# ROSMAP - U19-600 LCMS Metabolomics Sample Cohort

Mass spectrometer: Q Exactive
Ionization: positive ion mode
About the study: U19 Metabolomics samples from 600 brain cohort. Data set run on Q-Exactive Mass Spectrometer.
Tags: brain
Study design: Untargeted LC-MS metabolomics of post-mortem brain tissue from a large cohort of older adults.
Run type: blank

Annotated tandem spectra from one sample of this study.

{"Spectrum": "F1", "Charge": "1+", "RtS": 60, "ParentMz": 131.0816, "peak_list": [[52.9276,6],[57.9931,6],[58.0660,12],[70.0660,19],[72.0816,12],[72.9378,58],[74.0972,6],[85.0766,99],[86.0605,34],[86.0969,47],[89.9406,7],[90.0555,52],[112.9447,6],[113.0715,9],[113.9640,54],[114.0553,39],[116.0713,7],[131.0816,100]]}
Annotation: Composition C5H11N2O2+; not identified further. Class: Carboxylic acids and derivatives. Estimated probability 0.96.
Peaks:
57.9931 CNO2+ (C4H11N lost)
58.0660 C3H8N+ (C2H3NO2 lost)
70.0660 C4H8N+ (CH3NO2 lost)
72.0816 C4H10N+ (CHNO2 lost)
85.0766 C4H9N2+ (CH2O2 lost)
86.0605 C4H8NO+ (CH3NO lost)
90.0555 C3H8NO2+ (C2H3N lost)
113.0715 C5H9N2O+ (H2O lost)
114.0553 C5H8NO2+ (NH3 lost)
131.0816 C5H11N2O2+ precursor

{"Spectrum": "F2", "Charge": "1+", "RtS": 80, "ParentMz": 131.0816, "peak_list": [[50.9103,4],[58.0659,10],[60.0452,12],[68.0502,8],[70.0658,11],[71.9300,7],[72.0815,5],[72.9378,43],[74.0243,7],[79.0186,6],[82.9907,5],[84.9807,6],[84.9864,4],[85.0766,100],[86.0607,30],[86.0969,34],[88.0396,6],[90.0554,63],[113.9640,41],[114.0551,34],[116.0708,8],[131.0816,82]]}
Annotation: Composition C5H11N2O2+; not identified further. Class: Carboxylic acids and derivatives. Estimated probability 1.00.
Peaks:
58.0659 C3H8N+ (C2H3NO2 lost)
60.0452 C2H6NO+ (C3H5NO lost)
68.0502 C4H6N+ (CH5NO2 lost)
70.0658 C4H8N+ (CH3NO2 lost)
72.0815 C4H10N+ (CHNO2 lost)
74.0243 C2H4NO2+ (C3H7N lost)
85.0766 C4H9N2+ (CH2O2 lost)
86.0607 C4H8NO+ (CH3NO lost)
88.0396 C3H6NO2+ (C2H5N lost)
90.0554 C3H8NO2+ (C2H3N lost)
114.0551 C5H8NO2+ (NH3 lost)
131.0816 C5H11N2O2+ precursor

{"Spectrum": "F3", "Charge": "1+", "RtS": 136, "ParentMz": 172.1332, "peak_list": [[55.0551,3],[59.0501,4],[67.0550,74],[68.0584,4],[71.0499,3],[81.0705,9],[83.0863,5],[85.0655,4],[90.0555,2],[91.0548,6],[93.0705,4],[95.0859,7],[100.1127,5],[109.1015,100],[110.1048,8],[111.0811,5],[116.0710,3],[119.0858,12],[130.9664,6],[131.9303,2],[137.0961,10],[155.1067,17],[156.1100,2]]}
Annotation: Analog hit: FA 9:2 | [M+H]+ | delta +17.0265 | +H3N. That gives C9H18NO2+. The scaffold is a hypothesis.
Peaks:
55.0551 C4H7+
59.0501 C3H7O+
67.0550 C5H7+
71.0499 C4H7O+
81.0705 C6H9+ (C3H9NO2 lost)
83.0863 C6H11+ (C3H7NO2 lost)
85.0655 C5H9O+ (C4H9NO lost)
91.0548 C7H7+ (C2H11NO2 lost)
93.0705 C7H9+ (C2H9NO2 lost)
95.0859 C7H11+ (C2H7NO2 lost)
100.1127 C6H14N+ (C3H4O2 lost)
109.1015 C8H13+ (CH5NO2 lost)
111.0811 C7H11O+ (C2H7NO lost)
116.0710 C5H10NO2+ (C4H8 lost)
119.0858 C9H11+ (2 H2O + NH3 lost)
137.0961 C9H13O+ (H2O + NH3 lost)
155.1067 C9H15O2+ (NH3 lost)

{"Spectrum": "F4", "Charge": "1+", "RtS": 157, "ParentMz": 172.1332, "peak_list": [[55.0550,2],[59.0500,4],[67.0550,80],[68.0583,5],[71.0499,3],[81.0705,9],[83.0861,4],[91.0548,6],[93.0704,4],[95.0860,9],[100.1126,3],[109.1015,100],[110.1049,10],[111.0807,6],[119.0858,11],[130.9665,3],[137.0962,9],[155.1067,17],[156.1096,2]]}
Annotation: Ion C9H18NO2+, likely [M+NH4]+ of C9H14O2; structure open. Estimated probability 0.94.
Peaks:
67.0550 C5H7+
81.0705 C6H9+ (C3H9NO2 lost)
91.0548 C7H7+ (C2H11NO2 lost)
95.0860 C7H11+ (C2H7NO2 lost)
109.1015 C8H13+ (CH5NO2 lost)
111.0807 C7H11O+ (C2H7NO lost)
119.0858 C9H11+ (2 H2O + NH3 lost)
137.0962 C9H13O+ (H2O + NH3 lost)
155.1067 C9H15O2+ (NH3 lost)

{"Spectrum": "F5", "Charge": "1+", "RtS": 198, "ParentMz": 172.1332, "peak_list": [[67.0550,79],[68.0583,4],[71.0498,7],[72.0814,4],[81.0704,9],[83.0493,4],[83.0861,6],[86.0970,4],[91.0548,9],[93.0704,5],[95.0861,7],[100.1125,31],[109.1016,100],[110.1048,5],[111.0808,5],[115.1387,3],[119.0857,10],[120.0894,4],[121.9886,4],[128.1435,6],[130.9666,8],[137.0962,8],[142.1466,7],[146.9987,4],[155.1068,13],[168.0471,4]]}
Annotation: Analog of FA 9:2; mass difference +17.0265, +H3N. That gives C9H18NO2+. The scaffold is a hypothesis.
Peaks:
67.0550 C5H7+
71.0498 C4H7O+
72.0814 C4H10N+
81.0704 C6H9+ (C3H9NO2 lost)
83.0861 C6H11+ (C3H7NO2 lost)
86.0970 C5H12N+ (C4H6O2 lost)
91.0548 C7H7+ (C2H11NO2 lost)
93.0704 C7H9+ (C2H9NO2 lost)
95.0861 C7H11+ (C2H7NO2 lost)
100.1125 C6H14N+ (C3H4O2 lost)
109.1016 C8H13+ (CH5NO2 lost)
111.0808 C7H11O+ (C2H7NO lost)
119.0857 C9H11+ (2 H2O + NH3 lost)
137.0962 C9H13O+ (H2O + NH3 lost)
155.1068 C9H15O2+ (NH3 lost)

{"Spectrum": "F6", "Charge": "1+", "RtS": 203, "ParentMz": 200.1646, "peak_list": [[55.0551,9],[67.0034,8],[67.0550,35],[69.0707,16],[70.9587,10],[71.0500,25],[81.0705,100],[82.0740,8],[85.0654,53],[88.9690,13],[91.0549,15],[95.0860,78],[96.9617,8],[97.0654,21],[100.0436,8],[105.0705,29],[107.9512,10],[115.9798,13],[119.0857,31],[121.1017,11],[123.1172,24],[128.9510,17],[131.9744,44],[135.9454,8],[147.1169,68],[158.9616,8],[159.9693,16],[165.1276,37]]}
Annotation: Composition C11H22NO2+; not identified further. Estimated probability 0.96.
Peaks:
55.0551 C4H7+
67.0550 C5H7+
69.0707 C5H9+
71.0500 C4H7O+
81.0705 C6H9+
85.0654 C5H9O+
91.0549 C7H7+
95.0860 C7H11+
97.0654 C6H9O+
105.0705 C8H9+ (C3H13NO2 lost)
119.0857 C9H11+ (C2H11NO2 lost)
121.1017 C9H13+ (C2H9NO2 lost)
123.1172 C9H15+ (C2H7NO2 lost)
147.1169 C11H15+ (2 H2O + NH3 lost)
165.1276 C11H17O+ (H2O + NH3 lost)

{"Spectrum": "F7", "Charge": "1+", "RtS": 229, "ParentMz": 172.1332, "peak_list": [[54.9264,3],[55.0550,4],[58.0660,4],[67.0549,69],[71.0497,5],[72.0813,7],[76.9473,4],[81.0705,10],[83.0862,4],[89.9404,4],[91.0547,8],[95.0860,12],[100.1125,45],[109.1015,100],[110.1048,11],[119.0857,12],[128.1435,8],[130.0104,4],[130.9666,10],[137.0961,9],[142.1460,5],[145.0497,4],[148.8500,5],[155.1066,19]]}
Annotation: Composition C9H18NO2+; not identified further. Estimated probability 1.00.
Peaks:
67.0549 C5H7+
71.0497 C4H7O+
81.0705 C6H9+ (C3H9NO2 lost)
83.0862 C6H11+ (C3H7NO2 lost)
91.0547 C7H7+ (C2H11NO2 lost)
95.0860 C7H11+ (C2H7NO2 lost)
109.1015 C8H13+ (CH5NO2 lost)
119.0857 C9H11+ (2 H2O + NH3 lost)
137.0961 C9H13O+ (H2O + NH3 lost)
155.1066 C9H15O2+ (NH3 lost)

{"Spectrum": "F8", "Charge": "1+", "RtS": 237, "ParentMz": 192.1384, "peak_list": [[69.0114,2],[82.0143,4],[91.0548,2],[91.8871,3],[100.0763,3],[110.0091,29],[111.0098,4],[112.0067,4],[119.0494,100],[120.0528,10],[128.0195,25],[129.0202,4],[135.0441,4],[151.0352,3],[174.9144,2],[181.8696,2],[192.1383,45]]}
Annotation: Composition C12H18NO+; not identified further. Class: Benzene and substituted derivatives. Estimated probability 1.00.
Peaks:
119.0494 C8H7O+ (C4H11N lost)
192.1383 C12H18NO+ precursor

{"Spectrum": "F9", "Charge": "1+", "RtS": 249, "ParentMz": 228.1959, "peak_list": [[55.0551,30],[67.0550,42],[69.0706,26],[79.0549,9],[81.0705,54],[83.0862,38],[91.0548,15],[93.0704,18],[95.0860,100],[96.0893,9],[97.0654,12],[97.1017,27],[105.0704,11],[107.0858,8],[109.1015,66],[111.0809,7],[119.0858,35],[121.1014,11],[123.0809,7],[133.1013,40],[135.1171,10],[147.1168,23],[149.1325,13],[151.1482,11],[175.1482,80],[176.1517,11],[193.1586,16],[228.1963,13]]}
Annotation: Composition C13H26NO2+; not identified further. Estimated probability 1.00.
Peaks:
55.0551 C4H7+
67.0550 C5H7+
69.0706 C5H9+
79.0549 C6H7+
81.0705 C6H9+
83.0862 C6H11+
91.0548 C7H7+
93.0704 C7H9+
95.0860 C7H11+
97.0654 C6H9O+
97.1017 C7H13+
105.0704 C8H9+
107.0858 C8H11+
109.1015 C8H13+
111.0809 C7H11O+
119.0858 C9H11+
121.1014 C9H13+
123.0809 C8H11O+
133.1013 C10H13+ (C3H13NO2 lost)
135.1171 C10H15+ (C3H11NO2 lost)
147.1168 C11H15+ (C2H11NO2 lost)
149.1325 C11H17+ (C2H9NO2 lost)
151.1482 C11H19+ (C2H7NO2 lost)
175.1482 C13H19+ (2 H2O + NH3 lost)
193.1586 C13H21O+ (H2O + NH3 lost)
228.1963 C13H26NO2+ precursor

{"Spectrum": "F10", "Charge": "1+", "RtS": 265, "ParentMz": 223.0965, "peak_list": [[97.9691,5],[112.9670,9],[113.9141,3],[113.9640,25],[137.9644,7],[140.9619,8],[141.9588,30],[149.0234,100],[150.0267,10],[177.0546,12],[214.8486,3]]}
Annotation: Diethyl phthalate, CCOC(=O)c1ccccc1C(=O)OCC; C12H14O4, [M+H]+. No standard was run. Class: Benzene and substituted derivatives. Estimated probability 0.94.
Possible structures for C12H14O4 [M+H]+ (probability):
Diethyl phthalate, CCOC(=O)c1ccccc1C(=O)OCC (0.94)
something else (0.06)
Peaks:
149.0234 C8H5O3+ (C4H10O lost)
177.0546 C10H9O3+ (C2H6O lost)

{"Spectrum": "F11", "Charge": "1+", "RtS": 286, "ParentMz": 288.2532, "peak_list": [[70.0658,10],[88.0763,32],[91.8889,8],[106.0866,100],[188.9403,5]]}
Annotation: Lauryl diethanolamide, CCCCCCCCCCCC(=O)N(CCO)CCO or a close isomer (C16H33NO3, [M+H]+). Class: Fatty Acyls. Estimated probability 0.97.
Possible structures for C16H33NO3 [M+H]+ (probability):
Lauryl diethanolamide, CCCCCCCCCCCC(=O)N(CCO)CCO (0.16)
something else (0.84)
Peaks:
70.0658 C4H8N+
88.0763 C4H10NO+
106.0866 C4H12NO2+

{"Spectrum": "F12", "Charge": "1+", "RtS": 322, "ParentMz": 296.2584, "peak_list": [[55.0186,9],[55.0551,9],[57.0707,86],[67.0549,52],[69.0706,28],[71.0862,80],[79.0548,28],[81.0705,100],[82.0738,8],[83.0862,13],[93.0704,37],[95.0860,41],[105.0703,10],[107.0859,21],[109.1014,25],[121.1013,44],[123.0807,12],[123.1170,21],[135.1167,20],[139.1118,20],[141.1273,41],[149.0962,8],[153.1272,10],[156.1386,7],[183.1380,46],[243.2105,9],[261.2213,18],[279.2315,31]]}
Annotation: Composition C18H34NO2+; not identified further. Estimated probability 1.00.
Peaks:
55.0186 C3H3O+
55.0551 C4H7+
57.0707 C4H9+
67.0549 C5H7+
69.0706 C5H9+
71.0862 C5H11+
79.0548 C6H7+
81.0705 C6H9+
83.0862 C6H11+
93.0704 C7H9+
95.0860 C7H11+
105.0703 C8H9+
107.0859 C8H11+
109.1014 C8H13+
121.1013 C9H13+
123.0807 C8H11O+
123.1170 C9H15+
135.1167 C10H15+
139.1118 C9H15O+
141.1273 C9H17O+
149.0962 C10H13O+
153.1272 C10H17O+
156.1386 C9H18NO+
183.1380 C11H19O2+
243.2105 C18H27+ (2 H2O + NH3 lost)
261.2213 C18H29O+ (H2O + NH3 lost)
279.2315 C18H31O2+ (NH3 lost)

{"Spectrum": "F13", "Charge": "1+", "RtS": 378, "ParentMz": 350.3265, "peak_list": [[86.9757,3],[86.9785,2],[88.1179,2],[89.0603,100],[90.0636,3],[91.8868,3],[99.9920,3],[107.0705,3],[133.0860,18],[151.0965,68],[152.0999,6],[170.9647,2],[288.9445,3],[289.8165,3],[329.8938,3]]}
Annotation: Ion C19H44NO4+, likely [M+NH4]+ of C19H40O4; structure open. Class: Organooxygen compounds. Estimated probability 0.94.
Possible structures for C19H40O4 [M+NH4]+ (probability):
2-[2-(2-tridecoxyethoxy)ethoxy]ethanol, CCCCCCCCCCCCCOCCOCCOCCO (0.50)
2-[2-(2-tridecan-2-yloxyethoxy)ethoxy]ethanol, CCCCCCCCCCCC(C)OCCOCCOCCO (0.09)
something else (0.41)
Peaks:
151.0965 C6H15O4+

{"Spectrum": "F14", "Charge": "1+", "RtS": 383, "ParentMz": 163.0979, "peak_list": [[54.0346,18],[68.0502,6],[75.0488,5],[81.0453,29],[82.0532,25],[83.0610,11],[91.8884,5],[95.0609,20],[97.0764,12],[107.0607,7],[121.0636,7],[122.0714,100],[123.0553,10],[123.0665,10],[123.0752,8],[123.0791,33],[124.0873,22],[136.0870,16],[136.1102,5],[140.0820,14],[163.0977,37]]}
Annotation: Composition C8H11N4+; not identified further. Estimated probability 1.00.
Peaks:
54.0346 C3H4N+
68.0502 C4H6N+ (C4H5N3 lost)
81.0453 C4H5N2+ (C4H6N2 lost)
83.0610 C4H7N2+ (C4H4N2 lost)
95.0609 C5H7N2+ (C3H4N2 lost)
97.0764 C5H9N2+ (C3H2N2 lost)
107.0607 C6H7N2+ (C2H4N2 lost)
122.0714 C6H8N3+ (C2H3N lost)
123.0665 C5H7N4+ (C3H4 lost)
123.0791 C6H9N3+•
124.0873 C6H10N3+ (C2HN lost)
136.0870 C7H10N3+ (HCN lost)
163.0977 C8H11N4+ precursor

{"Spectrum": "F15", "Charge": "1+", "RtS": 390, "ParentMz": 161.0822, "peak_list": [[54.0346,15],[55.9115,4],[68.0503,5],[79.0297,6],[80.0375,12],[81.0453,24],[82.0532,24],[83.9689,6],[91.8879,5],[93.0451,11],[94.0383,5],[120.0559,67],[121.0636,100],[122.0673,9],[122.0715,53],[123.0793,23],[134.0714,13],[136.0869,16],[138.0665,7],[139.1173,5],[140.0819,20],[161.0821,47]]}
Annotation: Composition C8H9N4+; not identified further. Estimated probability 1.00.
Peaks:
54.0346 C3H4N+
68.0503 C4H6N+ (C4H3N3 lost)
79.0297 C4H3N2+ (C4H6N2 lost)
80.0375 C4H4N2+•
81.0453 C4H5N2+ (C4H4N2 lost)
93.0451 C5H5N2+ (C3H4N2 lost)
120.0559 C6H6N3+ (C2H3N lost)
121.0636 C6H7N3+•
122.0715 C6H8N3+ (C2HN lost)
134.0714 C7H8N3+ (HCN lost)
161.0821 C8H9N4+ precursor

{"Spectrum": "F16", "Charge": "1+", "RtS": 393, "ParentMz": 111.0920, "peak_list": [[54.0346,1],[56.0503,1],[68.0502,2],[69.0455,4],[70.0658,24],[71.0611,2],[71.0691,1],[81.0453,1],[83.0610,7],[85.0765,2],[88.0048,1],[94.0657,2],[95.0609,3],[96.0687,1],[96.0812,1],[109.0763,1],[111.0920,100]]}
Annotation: Composition C6H11N2+; not identified further. Estimated probability 1.00.
Peaks:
54.0346 C3H4N+ (C3H7N lost)
68.0502 C4H6N+ (C2H5N lost)
69.0455 C3H5N2+ (C3H6 lost)
70.0658 C4H8N+ (C2H3N lost)
71.0611 C3H7N2+ (C3H4 lost)
83.0610 C4H7N2+ (C2H4 lost)
85.0765 C4H9N2+ (C2H2 lost)
94.0657 C6H8N+ (NH3 lost)
95.0609 C5H7N2+ (CH4 lost)
111.0920 C6H11N2+ precursor

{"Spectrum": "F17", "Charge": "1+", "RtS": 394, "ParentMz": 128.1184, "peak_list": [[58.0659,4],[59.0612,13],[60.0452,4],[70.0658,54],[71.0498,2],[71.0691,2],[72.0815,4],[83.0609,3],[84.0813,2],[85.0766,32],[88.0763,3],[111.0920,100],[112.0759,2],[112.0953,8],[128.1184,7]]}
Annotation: Composition C6H14N3+; not identified further. Estimated probability 1.00.
Possible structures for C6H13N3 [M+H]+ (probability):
2-(2-methyl-4,5-dihydroimidazol-1-yl)ethanamine, CC1=NCCN1CCN (0.10)
something else (0.90)
Peaks:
58.0659 C3H8N+ (C3H6N2 lost)
59.0612 C2H7N2+ (C4H7N lost)
70.0658 C4H8N+ (C2H6N2 lost)
72.0815 C4H10N+ (C2H4N2 lost)
85.0766 C4H9N2+ (C2H5N lost)
111.0920 C6H11N2+ (NH3 lost)
128.1184 C6H14N3+ precursor

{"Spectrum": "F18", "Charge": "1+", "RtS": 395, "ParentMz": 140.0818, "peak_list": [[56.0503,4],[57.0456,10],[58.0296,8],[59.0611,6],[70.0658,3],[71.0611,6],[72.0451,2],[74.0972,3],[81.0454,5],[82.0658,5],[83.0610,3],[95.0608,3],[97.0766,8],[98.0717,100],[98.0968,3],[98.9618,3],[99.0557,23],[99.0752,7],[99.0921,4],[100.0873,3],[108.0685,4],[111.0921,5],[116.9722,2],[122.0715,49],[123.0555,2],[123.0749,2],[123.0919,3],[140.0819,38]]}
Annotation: Ion C6H10N3O+, likely [M+H]+ of C6H9N3O; structure open. Estimated probability 0.84.
Peaks:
57.0456 C2H5N2+ (C4H5NO lost)
58.0296 C2H4NO+ (C4H6N2 lost)
59.0611 C2H7N2+ (C4H3NO lost)
71.0611 C3H7N2+ (C3H3NO lost)
81.0454 C4H5N2+ (C2H5NO lost)
82.0658 C5H8N+ (CH2N2O lost)
97.0766 C5H9N2+ (HNCO lost)
98.0717 C4H8N3+ (C2H2O lost)
99.0557 C4H7N2O+ (C2H3N lost)
122.0715 C6H8N3+ (H2O lost)
140.0819 C6H10N3O+ precursor

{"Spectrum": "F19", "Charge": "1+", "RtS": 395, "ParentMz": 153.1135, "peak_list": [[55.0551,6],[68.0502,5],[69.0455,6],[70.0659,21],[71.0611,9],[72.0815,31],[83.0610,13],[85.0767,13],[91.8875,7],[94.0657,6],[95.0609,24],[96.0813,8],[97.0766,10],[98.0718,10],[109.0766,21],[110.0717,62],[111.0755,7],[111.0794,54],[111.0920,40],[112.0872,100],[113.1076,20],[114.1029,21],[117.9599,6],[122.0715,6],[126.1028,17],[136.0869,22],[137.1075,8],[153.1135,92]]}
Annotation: Composition C7H13N4+; not identified further. Estimated probability 1.00.
Peaks:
55.0551 C4H7+ (C3H6N4 lost)
68.0502 C4H6N+ (C3H7N3 lost)
69.0455 C3H5N2+ (C4H8N2 lost)
70.0659 C4H8N+ (C3H5N3 lost)
71.0611 C3H7N2+ (C4H6N2 lost)
72.0815 C4H10N+ (C3H3N3 lost)
83.0610 C4H7N2+ (C3H6N2 lost)
85.0767 C4H9N2+ (C3H4N2 lost)
94.0657 C6H8N+ (CH5N3 lost)
95.0609 C5H7N2+ (C2H6N2 lost)
96.0813 C6H10N+ (CH3N3 lost)
97.0766 C5H9N2+ (C2H4N2 lost)
98.0718 C4H8N3+ (C3H5N lost)
109.0766 C6H9N2+ (CH4N2 lost)
110.0717 C5H8N3+ (C2H5N lost)
111.0920 C6H11N2+ (CH2N2 lost)
112.0872 C5H10N3+ (C2H3N lost)
113.1076 C6H13N2+ (CN2 lost)
114.1029 C5H12N3+ (C2HN lost)
122.0715 C6H8N3+ (CH5N lost)
126.1028 C6H12N3+ (HCN lost)
136.0869 C7H10N3+ (NH3 lost)
153.1135 C7H13N4+ precursor

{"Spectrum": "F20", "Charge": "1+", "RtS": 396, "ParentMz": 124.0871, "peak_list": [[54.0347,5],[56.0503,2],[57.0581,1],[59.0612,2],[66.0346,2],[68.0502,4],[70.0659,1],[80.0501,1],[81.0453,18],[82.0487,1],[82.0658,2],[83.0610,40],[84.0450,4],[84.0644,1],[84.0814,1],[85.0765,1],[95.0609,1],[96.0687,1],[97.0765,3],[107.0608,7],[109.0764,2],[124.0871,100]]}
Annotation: Composition C6H10N3+; not identified further. Estimated probability 1.00.
Peaks:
54.0347 C3H4N+ (C3H6N2 lost)
56.0503 C3H6N+ (C3H4N2 lost)
59.0612 C2H7N2+ (C4H3N lost)
68.0502 C4H6N+ (C2H4N2 lost)
81.0453 C4H5N2+ (C2H5N lost)
82.0658 C5H8N+ (CH2N2 lost)
83.0610 C4H7N2+ (C2H3N lost)
97.0765 C5H9N2+ (HCN lost)
107.0608 C6H7N2+ (NH3 lost)
124.0871 C6H10N3+ precursor
